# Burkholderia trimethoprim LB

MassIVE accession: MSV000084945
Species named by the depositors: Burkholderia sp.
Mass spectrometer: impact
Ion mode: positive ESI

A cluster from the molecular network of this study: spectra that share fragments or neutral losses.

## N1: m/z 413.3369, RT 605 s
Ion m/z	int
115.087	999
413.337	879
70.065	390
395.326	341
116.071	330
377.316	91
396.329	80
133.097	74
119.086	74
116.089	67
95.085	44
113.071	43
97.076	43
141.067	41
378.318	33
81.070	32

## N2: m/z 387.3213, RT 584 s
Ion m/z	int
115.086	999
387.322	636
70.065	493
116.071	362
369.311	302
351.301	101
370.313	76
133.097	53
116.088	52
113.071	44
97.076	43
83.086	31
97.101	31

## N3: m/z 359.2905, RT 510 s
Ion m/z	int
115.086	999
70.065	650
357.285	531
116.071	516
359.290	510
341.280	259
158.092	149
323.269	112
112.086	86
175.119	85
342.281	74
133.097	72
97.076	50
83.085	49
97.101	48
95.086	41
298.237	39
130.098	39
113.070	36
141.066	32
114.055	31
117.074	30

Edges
N1 - N2: 26.016 (+C2H2)
N2 - N3: 28.031 (+C2H4)

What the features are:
N2: Main product ions: 116.071 C5H10NO2+, 115.086 C5H11N2O+, 70.065 C4H8N+. [M+H]+ of C21H42N2O4. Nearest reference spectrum 3-hydroxyhexadecanoyl ornithine, CCCCCCCCCCCCCC(O)CC(=O)NC(CCCN)C(=O)O; the fit is partial, so an isomer is as likely. The spectrum does not separate it from (3-hydroxypentadecanoyl)lysine.
N1: Main product ions: 395.326 C23H43N2O3+, 116.071 C5H10NO2+, 115.087 C5H11N2O+, 70.065 C4H8N+. Ion C23H45N2O4+, likely [M+H]+ of C23H44N2O4; structure open. Estimated probability 0.95.
N3: 3-hydroxytetradecanoyl ornithine, CCCCCCCCCCCC(O)CC(=O)NC(CCCN)C(=O)O or a close isomer (C19H38N2O4, [M+H]+).
